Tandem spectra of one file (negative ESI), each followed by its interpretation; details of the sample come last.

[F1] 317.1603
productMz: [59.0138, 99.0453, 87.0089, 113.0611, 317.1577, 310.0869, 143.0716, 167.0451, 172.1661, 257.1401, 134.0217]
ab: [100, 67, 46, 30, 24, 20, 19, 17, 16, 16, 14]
annotation: ["C2H3O2-", "C5H7O2-", "C3H3O3-", "C6H9O2-", "C15H25O7- precursor", null, "C7H11O3-", null, null, "C13H21O5- (C2H4O2 lost)", null]
Interpretation: The ion is C15H25O7-. Retention time: 856 s. CE 30.

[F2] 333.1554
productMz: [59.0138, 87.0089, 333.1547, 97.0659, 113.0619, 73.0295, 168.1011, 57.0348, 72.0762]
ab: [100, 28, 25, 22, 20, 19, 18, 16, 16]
annotation: ["C2H3O2-", "C3H3O3-", "C15H25O8- precursor", "C6H9O-", null, "C3H5O2-", null, "C3H5O-", null]
Interpretation: The ion is C15H25O8-. Retention time: 851 s. CE 30.

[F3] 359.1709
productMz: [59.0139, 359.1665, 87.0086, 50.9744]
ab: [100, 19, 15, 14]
annotation: ["C2H3O2-", null, "C3H3O3-", null]
Interpretation: The ion is C17H27O8-. Retention time: 853 s. CE 30.

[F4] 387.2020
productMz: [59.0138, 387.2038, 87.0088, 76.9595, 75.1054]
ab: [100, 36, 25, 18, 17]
annotation: ["C2H3O2-", "C19H31O8- precursor", "C3H3O3-", null, null]
Interpretation: The ion is C19H31O8-. Retention time: 854 s. CE 30.

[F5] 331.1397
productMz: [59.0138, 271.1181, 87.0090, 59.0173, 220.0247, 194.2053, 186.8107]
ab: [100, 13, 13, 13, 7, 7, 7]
annotation: ["C2H3O2-", "C13H19O6- (C2H4O2 lost)", "C3H3O3-", null, null, null, null]
Interpretation: The ion is C15H23O8-. Retention time: 851 s. CE 30.

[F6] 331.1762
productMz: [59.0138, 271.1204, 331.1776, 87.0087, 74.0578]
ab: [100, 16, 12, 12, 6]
annotation: ["C2H3O2-", null, "C16H27O7- precursor", "C3H3O3-", null]
Interpretation: The ion is C16H27O7-. Retention time: 853 s. CE 30.

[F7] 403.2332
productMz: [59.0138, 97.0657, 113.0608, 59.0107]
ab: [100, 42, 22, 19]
annotation: ["C2H3O2-", "C6H9O-", "C6H9O2-", null]
Interpretation: The ion is C20H35O8-. Retention time: 855 s. CE 30.

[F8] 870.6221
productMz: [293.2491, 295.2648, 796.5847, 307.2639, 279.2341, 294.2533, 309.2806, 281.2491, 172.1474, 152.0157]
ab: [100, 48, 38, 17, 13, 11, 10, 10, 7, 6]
annotation: ["C19H33O2-", "C19H35O2-", "C45H83NO8P- (C3H6O2 lost)", "C20H35O2-", null, null, "C20H37O2-", "C18H33O2-", null, null]
Interpretation: Level 3: PC 19:1_19:2 | C46H86NO8P | [M+CH3COO]-. Retention time: 853 s. CE 30.

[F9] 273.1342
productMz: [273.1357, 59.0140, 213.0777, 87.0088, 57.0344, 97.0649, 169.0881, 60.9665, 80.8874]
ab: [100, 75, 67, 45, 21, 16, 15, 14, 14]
annotation: ["C13H21O6- precursor", "C2H3O2-", "C10H13O5- (C3H8O lost)", "C3H3O3-", "C3H5O-", "C6H9O-", null, null, null]
Interpretation: The ion is C13H21O6-. Retention time: 851 s. CE 30.

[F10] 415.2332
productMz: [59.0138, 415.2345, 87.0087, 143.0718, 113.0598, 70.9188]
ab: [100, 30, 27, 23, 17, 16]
annotation: ["C2H3O2-", "C21H35O8- precursor", "C3H3O3-", "C7H11O3-", "C6H9O2-", null]
Interpretation: The ion is C21H35O8-. Retention time: 855 s. CE 30.

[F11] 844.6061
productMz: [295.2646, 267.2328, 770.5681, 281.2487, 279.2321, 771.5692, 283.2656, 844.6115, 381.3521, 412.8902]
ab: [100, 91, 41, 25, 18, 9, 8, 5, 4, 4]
annotation: ["C19H35O2-", "C17H31O2-", null, "C18H33O2-", "C18H31O2-", null, null, "C46H87NO10P- precursor", null, null]
Interpretation: phosphatidylcholine; PC 17:1_19:1; C44H84NO8P; [M+CH3COO]-. Retention time: 856 s. CE 30.

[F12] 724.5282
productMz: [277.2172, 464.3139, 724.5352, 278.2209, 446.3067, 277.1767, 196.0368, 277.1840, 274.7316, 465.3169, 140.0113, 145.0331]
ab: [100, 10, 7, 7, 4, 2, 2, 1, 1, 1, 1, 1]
annotation: ["C18H29O2-", "C23H47NO6P-", "C41H75NO7P- precursor", null, null, null, null, null, null, null, null, null]
Interpretation: Lipid PE O-36:4 (C41H76NO7P, [M-H]-); chains and positions are not fixed. Retention time: 853 s. CE 30.

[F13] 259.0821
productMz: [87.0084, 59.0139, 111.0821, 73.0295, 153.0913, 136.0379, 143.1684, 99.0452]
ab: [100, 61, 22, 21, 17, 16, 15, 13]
annotation: ["C3H3O3-", "C2H3O2-", "C7H11O-", "C3H5O2-", "C9H13O2-", null, null, "C5H7O2-"]
Interpretation: The ion is C11H15O7-. Retention time: 854 s. CE 30.

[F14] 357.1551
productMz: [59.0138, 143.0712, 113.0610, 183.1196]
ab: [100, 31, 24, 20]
annotation: ["C2H3O2-", "C7H11O3-", "C6H9O2-", null]
Interpretation: The ion is C17H25O8-. Retention time: 850 s. CE 30.

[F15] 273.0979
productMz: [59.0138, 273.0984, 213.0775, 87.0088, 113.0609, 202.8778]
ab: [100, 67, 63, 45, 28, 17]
annotation: ["C2H3O2-", "C12H17O7- precursor", "C10H13O5- (C2H4O2 lost)", "C3H3O3-", "C6H9O2-", null]
Interpretation: The ion is C12H17O7-. Retention time: 850 s. CE 30.

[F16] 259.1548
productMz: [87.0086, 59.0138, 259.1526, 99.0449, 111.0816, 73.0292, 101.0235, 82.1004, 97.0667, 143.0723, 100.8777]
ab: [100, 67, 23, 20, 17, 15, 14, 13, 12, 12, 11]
annotation: ["C3H3O3-", "C2H3O2-", "C13H23O5- precursor", "C5H7O2-", "C7H11O-", "C3H5O2-", "C4H5O3-", null, "C6H9O-", "C7H11O3-", null]
Interpretation: The ion is C13H23O5-. Retention time: 850 s. CE 30.

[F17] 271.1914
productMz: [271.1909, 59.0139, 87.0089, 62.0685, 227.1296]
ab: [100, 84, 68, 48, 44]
annotation: ["C15H27O4- precursor", "C2H3O2-", "C3H3O3-", null, "C12H19O4- (C3H8 lost)"]
Interpretation: The ion is C15H27O4-. Retention time: 854 s. CE 30.

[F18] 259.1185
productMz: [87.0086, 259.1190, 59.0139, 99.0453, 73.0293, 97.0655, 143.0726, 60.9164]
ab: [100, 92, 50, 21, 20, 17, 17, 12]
annotation: ["C3H3O3-", "C12H19O6- precursor", "C2H3O2-", "C5H7O2-", "C3H5O2-", "C6H9O-", null, null]
Interpretation: The ion is C12H19O6-. Retention time: 851 s. CE 30.

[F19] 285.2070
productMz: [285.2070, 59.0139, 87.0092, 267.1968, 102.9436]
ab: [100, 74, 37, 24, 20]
annotation: ["C16H29O4- precursor", "C2H3O2-", "C3H3O3-", "C16H27O3- (H2O lost)", null]
Interpretation: The ion is C16H29O4-. Retention time: 853 s. CE 30.

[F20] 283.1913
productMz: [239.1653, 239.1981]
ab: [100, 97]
annotation: ["C14H23O3- (C2H4O lost)", null]
Interpretation: The ion is C16H27O4-. Retention time: 850 s. CE 30.

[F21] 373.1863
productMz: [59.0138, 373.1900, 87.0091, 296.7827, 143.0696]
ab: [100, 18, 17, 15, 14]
annotation: ["C2H3O2-", "C18H29O8- precursor", "C3H3O3-", null, null]
Interpretation: The ion is C18H29O8-. Retention time: 856 s. CE 30.

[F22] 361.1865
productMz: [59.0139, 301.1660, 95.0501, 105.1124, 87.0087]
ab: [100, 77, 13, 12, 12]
annotation: ["C2H3O2-", "C15H25O6- (C2H4O2 lost)", "C6H7O-", null, "C3H3O3-"]
Interpretation: The ion is C17H29O8-. Retention time: 854 s. CE 30.

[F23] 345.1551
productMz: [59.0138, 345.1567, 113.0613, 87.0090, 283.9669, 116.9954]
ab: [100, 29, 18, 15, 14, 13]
annotation: ["C2H3O2-", "C16H25O8- precursor", "C6H9O2-", "C3H3O3-", null, null]
Interpretation: The ion is C16H25O8-. Retention time: 852 s. CE 30.

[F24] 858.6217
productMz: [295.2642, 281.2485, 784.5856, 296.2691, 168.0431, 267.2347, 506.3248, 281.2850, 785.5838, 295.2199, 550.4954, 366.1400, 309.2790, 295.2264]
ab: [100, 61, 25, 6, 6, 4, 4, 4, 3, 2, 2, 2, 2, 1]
annotation: ["C19H35O2-", "C18H33O2-", "C44H83NO8P- (C3H6O2 lost)", null, "C4H11NO4P-", null, "C25H49NO7P-", null, null, null, null, null, null, null]
Interpretation: Lipid: PC 18:1_19:1 (C45H86NO8P, [M+CH3COO]-). Retention time: 850 s. CE 30.

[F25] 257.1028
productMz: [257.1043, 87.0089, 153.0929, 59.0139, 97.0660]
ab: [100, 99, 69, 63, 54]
annotation: ["C12H17O6- precursor", "C3H3O3-", "C9H13O2-", "C2H3O2-", "C6H9O-"]
Interpretation: The ion is C12H17O6-. Retention time: 854 s. CE 30.

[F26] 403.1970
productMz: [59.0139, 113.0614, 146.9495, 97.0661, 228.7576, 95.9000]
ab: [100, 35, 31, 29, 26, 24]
annotation: ["C2H3O2-", "C6H9O2-", null, "C6H9O-", null, null]
Interpretation: The ion is C19H31O9-. Retention time: 852 s. CE 30.

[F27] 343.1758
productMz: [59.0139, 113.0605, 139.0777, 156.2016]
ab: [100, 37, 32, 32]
annotation: ["C2H3O2-", "C6H9O2-", null, null]
Interpretation: The ion is C17H27O7-. Retention time: 853 s. CE 30.

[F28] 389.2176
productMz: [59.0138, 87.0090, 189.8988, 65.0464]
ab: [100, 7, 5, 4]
annotation: ["C2H3O2-", "C3H3O3-", null, null]
Interpretation: The ion is C19H33O8-. Retention time: 855 s. CE 30.

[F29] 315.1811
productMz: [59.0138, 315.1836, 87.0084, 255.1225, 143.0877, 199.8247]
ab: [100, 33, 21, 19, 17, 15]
annotation: ["C2H3O2-", "C16H27O6- precursor", "C3H3O3-", null, null, null]
Interpretation: The ion is C16H27O6-. Retention time: 855 s. CE 30.

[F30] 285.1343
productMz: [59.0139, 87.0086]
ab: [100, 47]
annotation: ["C2H3O2-", "C3H3O3-"]
Interpretation: The ion is C14H21O6-. Retention time: 852 s. CE 30.

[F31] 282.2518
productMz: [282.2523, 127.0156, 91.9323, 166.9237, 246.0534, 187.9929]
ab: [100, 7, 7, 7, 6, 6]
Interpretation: No confident match or formula. Retention time: 850 s. CE 30.

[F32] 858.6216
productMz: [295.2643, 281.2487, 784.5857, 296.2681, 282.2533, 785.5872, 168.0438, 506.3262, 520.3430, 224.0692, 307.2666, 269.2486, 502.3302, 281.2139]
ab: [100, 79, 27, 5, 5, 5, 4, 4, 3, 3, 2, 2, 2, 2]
annotation: ["C19H35O2-", "C18H33O2-", "C44H83NO8P- (C3H6O2 lost)", null, null, null, "C4H11NO4P-", "C25H49NO7P-", null, null, null, null, null, null]
Interpretation: Fragments are those of a phosphatidylcholine. Mass fits PC 18:1_19:1, C45H86NO8P, as [M+CH3COO]-. Retention time: 856 s. CE 30.

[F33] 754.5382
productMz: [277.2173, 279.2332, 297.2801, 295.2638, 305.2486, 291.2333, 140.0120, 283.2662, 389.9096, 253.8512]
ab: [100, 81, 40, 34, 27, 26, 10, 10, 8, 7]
annotation: ["C18H29O2-", "C18H31O2-", "C19H37O2-", "C19H35O2-", "C20H33O2-", "C19H31O2-", "C2H7NO4P-", null, null, null]
Interpretation: Level 3: PE 37:3 | C42H78NO8P | [M-H]-. Only the total of carbons and double bonds is known. Retention time: 853 s. CE 30.

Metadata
Instrument: Thermo Orbitrap ID-X Tribrid
Method: negative mode lipidomics, C18
Run type: pooled QC
This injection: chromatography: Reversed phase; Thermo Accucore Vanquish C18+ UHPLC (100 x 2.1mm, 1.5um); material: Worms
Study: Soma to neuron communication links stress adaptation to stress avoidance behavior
